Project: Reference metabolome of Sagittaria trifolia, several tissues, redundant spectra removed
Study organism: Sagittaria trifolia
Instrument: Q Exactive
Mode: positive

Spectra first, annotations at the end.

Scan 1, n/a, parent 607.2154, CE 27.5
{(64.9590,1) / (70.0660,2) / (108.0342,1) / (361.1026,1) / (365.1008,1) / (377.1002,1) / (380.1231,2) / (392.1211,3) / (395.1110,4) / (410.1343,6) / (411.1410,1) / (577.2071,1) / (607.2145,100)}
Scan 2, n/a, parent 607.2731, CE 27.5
{(81.0706,1) = C6H9+ / (179.0574,1) / (271.0439,1) / (274.8674,1) / (359.2201,3) / (521.2695,6) = C26H31F2N10+ loss of H3FO4 / (545.2684,1) / (556.8810,1) / (563.2822,17) = C25H34F3N10O2+ loss of CO2 / (589.2598,3) = C26H32F3N10O3+ loss of H2O / (607.2724,100) = C26H34F3N10O4+ (precursor)}
Scan 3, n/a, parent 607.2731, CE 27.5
{(63.8865,1) / (81.0705,1) = C6H9+ / (87.9052,1) / (119.0854,1) = C9H11+ / (135.0438,1) = C8H7O2+ / (163.0394,3) = C9H7O3+ / (227.0530,2) = C8H12NaO6+ / (245.0632,2) = C8H14NaO7+ / (271.0429,2) = C9H12NaO8+ / (289.0529,14) = C9H14NaO9+ / (325.1259,1) = C14H22NaO7+ / (408.2057,1) / (410.1373,1) / (484.0868,1) / (521.2704,4) / (545.2803,1) / (563.2809,11) / (564.2849,1) / (589.2615,1) = C29H42NaO11+ loss of H2O / (607.2734,100) = C29H44NaO12+ (precursor)}
Scan 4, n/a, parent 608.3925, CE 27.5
{(55.0551,5) = C4H7+ / (57.0708,18) = C4H9+ / (67.0551,48) = C5H7+ / (69.0707,5) = C5H9+ / (71.0863,13) = C5H11+ / (81.0706,12) = C6H9+ / (83.0863,7) = C6H11+ / (85.1018,7) = C6H13+ / (95.0861,12) = C7H11+ / (109.1016,41) = C8H13+ / (173.1173,6) = C9H17O3+ / (180.1382,4) = C11H18NO+ / (198.1489,5) = C11H20NO2+ / (467.3733,100) = C28H51O5+ / (468.3762,5) / (590.3816,7) = C30H57NO8P+ loss of H2O}
Scan 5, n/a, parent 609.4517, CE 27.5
{(55.0551,12) = C4H7+ / (67.0550,22) = C5H7+ / (69.0707,10) = C5H9+ / (79.0549,14) = C6H7+ / (81.0705,23) = C6H9+ / (91.0547,14) = C7H7+ / (93.0704,18) = C7H9+ / (95.0861,20) = C7H11+ / (105.0703,15) = C8H9+ / (107.0859,12) = C8H11+ / (119.0858,14) = C9H11+ / (131.0856,12) = C10H11+ / (143.0856,14) = C11H11+ / (145.1012,13) = C11H13+ / (157.1012,13) = C12H13+ / (169.1012,14) = C13H13+ / (171.1169,11) = C13H15+ / (183.1169,13) = C14H15+ / (197.1326,10) = C15H17+ / (517.4042,10) = C36H53O2+ loss of C3H8O3 / (591.4404,12) = C39H59O4+ loss of H2O / (609.4512,100) = C39H61O5+ (precursor)}
Scan 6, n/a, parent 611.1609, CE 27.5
{(165.0180,9) = C8H5O4+ / (283.0600,8) = C16H11O5+ / (297.0757,8) = C17H13O5+ / (299.0549,100) = C16H11O6+ / (300.0609,11) / (311.0551,10) = C17H11O6+ / (317.1130,8) / (325.0705,23) = C18H13O6+ / (329.0655,74) = C17H13O7+ / (339.0859,16) = C19H15O6+ / (353.0656,32) = C19H13O7+ / (365.0651,10) / (377.0655,11) / (383.0764,12) = C20H15O8+ / (395.0760,16) / (413.0865,18) = C21H17O9+ / (431.0974,19) = C21H19O10+ / (491.1184,17) = C23H23O12+ / (515.1184,8) = C25H23O12+ loss of C2H8O4 / (545.1289,11) = C26H25O13+ loss of CH6O3 / (575.1395,8) = C27H27O14+ loss of 2 H2O / (593.1498,12) = C27H29O15+ loss of H2O}
Scan 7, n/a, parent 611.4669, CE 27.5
{(55.0551,13) = C4H7+ / (67.0551,35) = C5H7+ / (69.0707,13) = C5H9+ / (79.0549,25) = C6H7+ / (81.0705,36) = C6H9+ / (91.0547,21) = C7H7+ / (93.0704,29) = C7H9+ / (95.0861,31) = C7H11+ / (105.0703,25) = C8H9+ / (107.0859,19) = C8H11+ / (109.1016,15) = C8H13+ / (119.0859,20) = C9H11+ / (121.1015,16) = C9H13+ / (131.0856,17) = C10H11+ / (133.1013,19) = C10H13+ / (145.1012,19) = C11H13+ / (147.1168,15) = C11H15+ / (159.1168,18) = C12H15+ / (173.1325,12) = C13H17+ / (259.2056,19) = C18H27O+ / (335.2581,19) = C21H35O3+ / (611.4669,100) = C39H63O5+ (precursor)}
Scan 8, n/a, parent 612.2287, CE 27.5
{(73.0292,5) = C3H5O2+ / (137.0597,6) = C8H9O2+ / (164.0705,15) = C9H10NO2+ / (222.0912,11) = C15H12NO+ / (240.1015,4) = C15H14NO2+ / (250.0867,8) = C16H12NO2+ / (251.0938,7) / (268.0967,100) = C16H14NO3+ / (286.1074,5) = C16H16NO4+ / (300.1229,20) = C17H18NO4+ / (448.1600,7) = C22H26NO9+ / (580.2024,14) = C27H34NO13+ loss of CH4O / (594.2180,27) = C28H36NO13+ loss of H2O / (612.2290,4) = C28H38NO14+ (precursor)}
Scan 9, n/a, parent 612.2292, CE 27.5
{(73.0292,5) = C3H5O2+ / (121.0651,22) = C8H9O+ / (137.0598,6) = C8H9O2+ / (138.0915,6) = C8H12NO+ / (164.0706,14) = C9H10NO2+ / (222.0914,9) = C15H12NO+ / (240.1020,4) = C15H14NO2+ / (250.0863,6) = C16H12NO2+ / (251.0940,7) / (268.0968,100) = C16H14NO3+ / (286.1072,6) = C16H16NO4+ / (300.1230,20) = C17H18NO4+ / (448.1604,6) = C22H26NO9+ / (580.2022,14) = C27H34NO13+ loss of CH4O / (594.2183,25) = C28H36NO13+ loss of H2O / (612.2267,4) = C28H38NO14+ (precursor)}
Scan 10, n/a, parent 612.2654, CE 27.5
{(69.0343,10) = C4H5O+ / (81.0342,6) = C5H5O+ / (85.0291,20) = C4H5O2+ / (87.0083,11) = C3H3O3+ / (93.0705,9) = C7H9+ / (97.0290,9) = C5H5O2+ / (105.0187,11) = C3H5O4+ / (109.0287,8) = C6H5O2+ / (119.0859,6) = C9H11+ / (127.0391,15) = C6H7O3+ / (145.0494,4) = C6H9O4+ / (149.0594,5) = C9H9O2+ / (163.0757,5) = C10H11O2+ / (164.0833,16) = C10H12O2+• / (165.0914,5) = C10H13O2+ / (231.0504,5) = C9H11O7+ / (255.1381,5) = C17H19O2+ / (255.1749,6) = C18H23O+ / (283.1691,15) = C19H23O2+ / (329.1747,100) = C20H25O4+ / (347.1853,11) = C20H27O5+}
Scan 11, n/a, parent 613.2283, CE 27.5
{(65.0395,5) / (91.0545,5) / (103.0546,19) = C8H7+ / (122.0365,5) / (131.0492,27) = C9H7O+ / (133.0650,5) = C9H9O+ / (137.0598,58) = C8H9O2+ / (148.0517,10) = C9H8O2+• / (151.0391,78) = C8H7O3+ / (153.0546,7) = C8H9O3+ / (163.0755,20) = C10H11O2+ / (165.0547,8) = C9H9O3+ / (167.0704,9) = C9H11O3+ / (175.0759,7) = C11H11O2+ / (181.0495,49) = C9H9O4+ / (191.0703,100) = C11H11O3+ / (208.0727,6) / (225.0755,14) = C11H13O5+ / (235.0965,5) = C13H15O4+ / (263.0917,11) = C14H15O5+ / (355.1171,9) = C20H19O6+ / (387.1436,17) = C21H23O7+}
Scan 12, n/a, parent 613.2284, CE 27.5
{(95.0496,5) / (103.0547,19) = C8H7+ / (107.0497,5) = C7H7O+ / (122.0366,4) / (131.0493,30) = C9H7O+ / (133.0648,6) = C9H9O+ / (137.0598,60) = C8H9O2+ / (148.0517,9) / (151.0391,77) = C8H7O3+ / (153.0547,6) = C8H9O3+ / (163.0755,22) = C10H11O2+ / (165.0547,8) = C9H9O3+ / (167.0706,8) = C9H11O3+ / (175.0756,5) = C11H11O2+ / (177.0544,5) = C10H9O3+ / (181.0495,54) = C9H9O4+ / (191.0703,100) = C11H11O3+ / (208.0728,6) / (225.0756,15) = C11H13O5+ / (263.0917,10) = C14H15O5+ / (355.1183,9) = C20H19O6+ / (387.1440,19) = C21H23O7+}
Scan 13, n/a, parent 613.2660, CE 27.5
{(198.9753,5) / (421.2038,5) = C27H25N4O+ / (435.2187,4) = C28H27N4O+ / (436.2225,4) = C25H30N3O4+ / (437.2349,6) = C28H29N4O+ / (439.2108,10) / (449.2364,3) / (453.2295,4) = C28H29N4O2+ / (475.2145,5) = C30H27N4O2+ / (512.2431,4) = C32H34NO5+ / (523.2702,25) = C32H35N4O3+ loss of C2H2O4 / (526.2571,8) / (541.2809,58) = C32H37N4O4+ loss of C2O3 / (542.2842,4) / (551.2673,10) = C33H35N4O4+ loss of CH2O3 / (552.2503,3) = C33H34N3O5+ loss of CH3NO2 / (555.2692,5) / (567.2610,5) = C33H35N4O5+ loss of CH2O2 / (569.2767,13) = C33H37N4O5+ loss of CO2 / (571.2556,5) = C32H35N4O6+ loss of C2H2O / (595.2547,9) = C34H35N4O6+ loss of H2O / (613.2657,100) = C34H37N4O7+ (precursor)}
Scan 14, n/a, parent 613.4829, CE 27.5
{(55.0551,22) = C4H7+ / (67.0550,56) = C5H7+ / (69.0708,21) = C5H9+ / (79.0549,30) = C6H7+ / (81.0705,60) = C6H9+ / (91.0548,21) = C7H7+ / (93.0703,38) = C7H9+ / (95.0861,62) = C7H11+ / (105.0703,29) = C8H9+ / (107.0859,27) = C8H11+ / (109.1015,19) = C8H13+ / (117.0702,13) = C9H9+ / (119.0860,21) = C9H11+ / (131.0860,25) = C10H11+ / (133.1014,31) = C10H13+ / (135.1166,18) = C10H15+ / (145.1013,18) = C11H13+ / (147.1166,17) = C11H15+ / (261.2205,12) / (335.2609,18) / (337.2739,12) = C21H37O3+ / (613.4851,100) = C39H65O5+ (precursor)}
Scan 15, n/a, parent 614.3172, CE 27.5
{(53.0395,5) = C4H5+ / (69.0343,33) = C4H5O+ / (81.0342,16) = C5H5O+ / (81.0704,6) = C6H9+ / (85.0291,92) = C4H5O2+ / (87.0083,50) = C3H3O3+ / (97.0290,31) = C5H5O2+ / (99.0447,8) = C5H7O2+ / (105.0186,100) = C3H5O4+ / (109.0289,22) = C6H5O2+ / (111.0808,8) = C7H11O+ / (127.0391,69) = C6H7O3+ / (145.0497,28) = C6H9O4+ / (159.0286,6) = C6H7O5+ / (163.0393,7) = C9H7O3+ / (167.0704,6) = C9H11O3+ / (231.0499,25) = C9H11O7+ / (249.0604,19) = C9H13O8+ / (253.1963,5) = C19H25+ / (295.2055,23) = C21H27O+ / (313.2163,41) = C21H29O2+ / (331.2263,37) = C21H31O3+}
Scan 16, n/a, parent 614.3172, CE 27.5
{(53.0395,5) = C4H5+ / (69.0343,33) = C4H5O+ / (81.0342,16) = C5H5O+ / (81.0704,6) = C6H9+ / (85.0291,92) = C4H5O2+ / (87.0083,50) = C3H3O3+ / (97.0290,31) = C5H5O2+ / (99.0447,8) = C5H7O2+ / (105.0186,100) = C3H5O4+ / (109.0289,22) = C6H5O2+ / (111.0808,8) = C7H11O+ / (127.0391,69) = C6H7O3+ / (145.0497,28) = C6H9O4+ / (159.0286,6) = C6H7O5+ / (163.0393,7) = C9H7O3+ / (167.0704,6) = C9H11O3+ / (231.0499,25) = C9H11O7+ / (249.0604,19) = C9H13O8+ / (253.1963,5) = C19H25+ / (295.2055,23) = C21H27O+ / (313.2163,41) = C21H29O2+ / (331.2263,37) = C21H31O3+}
Scan 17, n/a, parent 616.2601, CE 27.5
{(107.0495,19) = C7H7O+ / (117.0699,9) = C9H9+ / (145.0649,30) = C10H9O+ / (159.0807,10) = C11H11O+ / (167.0705,100) = C9H11O3+ / (173.0600,49) = C11H9O2+ / (177.0547,14) = C10H9O3+ / (181.0858,12) = C10H13O3+ / (187.0755,10) = C12H11O2+ / (190.0625,30) = C11H10O3+• / (205.0860,80) = C12H13O3+ / (217.0860,51) = C13H13O3+ / (231.1014,17) = C14H15O3+ / (235.0965,23) = C13H15O4+ / (247.0968,11) = C14H15O4+ / (249.1116,10) = C14H17O4+ / (265.1079,23) = C14H17O5+ / (315.0868,12) = C17H15O6+ / (330.1097,14) = C18H18O6+• / (383.1489,55) / (385.1639,22) / (401.1598,36)}
Scan 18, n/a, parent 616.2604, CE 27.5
{(81.0342,14) = C5H5O+ / (107.0496,21) = C7H7O+ / (117.0702,13) = C9H9+ / (145.0648,33) = C10H9O+ / (156.0570,11) = C11H8O+• / (159.0802,11) = C11H11O+ / (167.0704,100) = C9H11O3+ / (173.0599,52) = C11H9O2+ / (181.0864,11) = C10H13O3+ / (187.0760,12) = C12H11O2+ / (190.0625,29) = C11H10O3+• / (205.0861,86) = C12H13O3+ / (217.0860,53) = C13H13O3+ / (231.1020,17) = C14H15O3+ / (235.0966,24) = C13H15O4+ / (247.0969,10) = C14H15O4+ / (265.1071,29) = C14H17O5+ / (315.0867,11) = C17H15O6+ / (330.1098,17) = C18H18O6+• / (383.1491,49) / (385.1651,23) / (401.1597,33)}
Scan 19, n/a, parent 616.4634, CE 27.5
{(57.0708,28) = C4H9+ / (71.0863,25) = C5H11+ / (73.0656,9) = C4H9O+ / (81.0705,5) / (85.1018,23) = C6H13+ / (87.0447,8) = C4H7O2+ / (89.0603,100) = C4H9O2+ / (91.0548,4) / (93.0704,7) / (105.0703,6) / (107.0856,5) / (117.0913,9) = C6H13O2+ / (119.0858,5) / (121.1014,7) / (133.0860,47) = C6H13O3+ / (145.1008,5) / (167.1062,8) / (177.1121,20) = C8H17O4+ / (185.1898,6) = C12H25O+ / (229.2163,12) = C14H29O2+ / (273.2418,7) / (599.4354,8)}
Scan 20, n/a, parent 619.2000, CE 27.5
{(70.0661,7) / (137.0602,4) = C8H9O2+ / (177.0538,4) / (203.0316,8) = C9H8NaO4+ / (217.0480,7) = C10H10NaO4+ / (232.0706,65) = C11H13NaO4+• / (232.0924,4) / (233.0780,5) = C11H14NaO4+ / (247.0584,16) = C11H12NaO5+ / (393.1170,8) = C17H22NaO9+ / (409.1089,12) / (410.1164,5) / (457.1471,82) = C22H26NaO9+ / (457.2106,4) / (619.2004,100) = C28H36NaO14+ (precursor)}
Scan 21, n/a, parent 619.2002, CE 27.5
{(95.0109,1) = C3H4NaO2+ / (113.0213,1) = C3H6NaO3+ / (161.0604,1) = C10H9O2+ / (184.0498,8) = C10H9NaO2+• / (185.0419,2) = C6H10NaO5+ / (185.0580,5) = C10H10NaO2+ / (201.0374,2) = C6H10NaO6+ / (201.0533,1) = C10H10NaO3+ / (215.0678,23) = C11H12NaO3+ / (217.0479,1) = C10H10NaO4+ / (231.0630,1) = C11H12NaO4+ / (379.1014,2) = C16H20NaO9+ / (394.1233,20) = C17H23NaO9+• / (395.1311,8) = C17H24NaO9+ / (409.1185,1) / (439.1395,1) / (465.1400,1) = C22H25O11+ / (589.1888,2) = C27H34NaO13+ loss of CH2O / (619.1999,100) = C28H36NaO14+ (precursor)}
Scan 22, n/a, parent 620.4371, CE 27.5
{(57.0708,67) = C4H9+ / (87.0448,19) = C4H7O2+ / (89.0604,100) = C4H9O2+ / (91.0548,9) = C7H7+ / (93.0706,6) = C7H9+ / (104.1076,22) / (119.0861,6) = C9H11+ / (121.0651,27) = C8H9O+ / (131.0703,6) = C6H11O3+ / (133.0861,60) = C6H13O3+ / (135.0810,5) = C9H11O+ / (147.0806,14) = C10H11O+ / (165.0911,13) = C10H13O2+ / (177.1127,24) = C8H17O4+ / (221.1389,6) = C10H21O5+ / (233.1899,23) = C16H25O+ / (259.2055,5) = C18H27O+ / (277.2165,33) = C18H29O2+ / (321.2436,11) = C20H33O3+ / (491.2855,10) = C24H43O10+ / (603.4100,28) = C32H59O10+ loss of NH3 / (620.4358,12) = C32H62NO10+ (precursor)}
Scan 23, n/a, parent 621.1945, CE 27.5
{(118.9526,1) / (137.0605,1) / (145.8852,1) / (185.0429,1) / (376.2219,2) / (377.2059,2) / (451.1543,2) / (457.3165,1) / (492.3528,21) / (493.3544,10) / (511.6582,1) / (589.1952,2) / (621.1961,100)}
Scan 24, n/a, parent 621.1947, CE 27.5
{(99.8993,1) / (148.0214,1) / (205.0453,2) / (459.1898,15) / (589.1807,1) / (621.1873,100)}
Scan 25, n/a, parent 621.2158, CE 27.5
{(70.0658,1) / (185.0425,1) = C6H10NaO5+ / (203.0519,1) / (205.0476,9) = C9H10NaO4+ / (217.0480,2) = C10H10NaO4+ / (218.0552,3) = C10H11NaO4+• / (219.0630,2) = C10H12NaO4+ / (232.0477,1) / (232.0707,20) = C11H13NaO4+• / (232.0927,1) / (233.0772,3) / (249.0736,4) = C11H14NaO5+ / (381.1164,8) = C16H22NaO9+ / (393.1144,1) / (395.1316,11) = C17H24NaO9+ / (459.1634,7) = C22H28NaO9+ / (621.2151,100) = C28H38NaO14+ (precursor)}

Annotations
1 (607.2154): No confident match or formula.
2 (607.2731): Best formula C26H33F3N10O4 as [M+H]+; not identified further.
3 (607.2731): C29H44NaO12+; most likely C29H44O12 as [M+Na]+. No structure assigned.
4 (608.3925): The ion is C30H59NO9P+. Class: Glycerophospholipids.
5 (609.4517): The ion is C39H61O5+.
6 (611.1609): The ion is C27H31O16+.
7 (611.4669): The ion is C39H63O5+.
8 (612.2287): The ion is C28H38NO14+.
9 (612.2292): The ion is C28H38NO14+.
10 (612.2654): C29H42NO13+; most likely C29H38O13 as [M+NH4]+. No structure assigned.
Chance of each structure for C29H38O13 [M+NH4]+: CC1CCC23COC(=O)C2=CC(OC2OC(COC(=O)CC(=O)O)C(O)C(O)C2O)CC3C1(C)CCC1=CCOC1=O (in silico) 9%; CC1C(OC2OC(COC(=O)CC(=O)O)C(O)C(O)C2O)CC23COC(=O)C2=CCCC3C1(C)CCC1=CCOC1=O (in silico) 4%; not listed 87%
11 (613.2283): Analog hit: HDPP-syringaresinol | COc1cc(C(=O)C(CO)Oc2c(OC)cc(C3OCC4C(c5cc(OC)c(O)c(OC)c5)OCC34)cc2OC)cc(OC)c1O | [M+H]+ | delta -30.0106 | -CH2O. (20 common, 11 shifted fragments) That gives C32H36O12 ([M+H]+). The scaffold is a hypothesis.
12 (613.2284): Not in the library, but it fragments like HDPP-syringaresinol (COc1cc(C(=O)C(CO)Oc2c(OC)cc(C3OCC4C(c5cc(OC)c(O)c(OC)c5)OCC34)cc2OC)cc(OC)c1O) offset by -30.0106 = -CH2O. (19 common, 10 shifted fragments) So [M+H]+ of C32H36O12. Treat the relationship as a lead only.
13 (613.2660): C34H37N4O7+; most likely C34H36N4O7 as [M+H]+. No structure assigned. Class: Tetrapyrroles and derivatives.
14 (613.4829): C39H65O5+; most likely C39H64O5 as [M+H]+. No structure assigned. Class: Glycerolipids.
15 (614.3172): C30H48NO12+; most likely C30H44O12 as [M+NH4]+. No structure assigned.
16 (614.3172): C30H48NO12+; most likely C30H44O12 as [M+NH4]+. No structure assigned.
17 (616.2601): C28H42NO14+; most likely C28H38O14 as [M+NH4]+. No structure assigned. Class: Lignan glycosides.
18 (616.2604): C28H42NO14+; most likely C28H38O14 as [M+NH4]+. No structure assigned. Class: Lignan glycosides.
19 (616.4634): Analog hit: Polidocanol | CCCCCCCCCCCCOCCOCCOCCOCCOCCOCCOCCOCCOCCO | [M+NH4]+ | delta +15.9949 | +O. (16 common, 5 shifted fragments) That gives C30H62O11 ([M+NH4]+). Treat the relationship as a lead only.
20 (619.2000): C28H36NaO14+; most likely C28H36O14 as [M+Na]+. No structure assigned. Class: Organooxygen compounds.
Chance of each structure for C28H36O14 [M+Na]+: COc1cc(C=CCO)cc(OC)c1OC(CO)C(=O)c1cc(OC)c(OC2OC(CO)C(O)C(O)C2O)c(OC)c1 (in silico) 16%; not listed 84%
21 (619.2002): C28H36NaO14+; most likely C28H36O14 as [M+Na]+. No structure assigned.
Chance of each structure for C28H36O14 [M+Na]+: COc1cc(C(=O)C(CO)Oc2c(OC)cc(C=CCOC3OC(CO)C(O)C(O)C3O)cc2OC)cc(OC)c1O (in silico) 13%; not listed 87%
22 (620.4371): The ion is C32H62NO10+.
23 (621.1945): Unknown.
24 (621.1947): Unknown.
25 (621.2158): C28H38NaO14+; most likely C28H38O14 as [M+Na]+. No structure assigned. Class: Lignan glycosides.
Chance of each structure for C28H38O14 [M+Na]+: COc1cc(C=CCO)cc(OC)c1OC(CO)C(O)c1cc(OC)c(OC2OC(CO)C(O)C(O)C2O)c(OC)c1 44%; COc1cc(C(O)C(COC2OC(CO)C(O)C(O)C2O)Oc2c(OC)cc(CC=CO)cc2OC)cc(OC)c1O 4%; COc1cc(OC(CO)C(O)c2cc(OC)c(OC3OC(CO)C(O)C(O)C3O)c(OC)c2)c(OC)cc1C=CCO 4%; not listed 48%
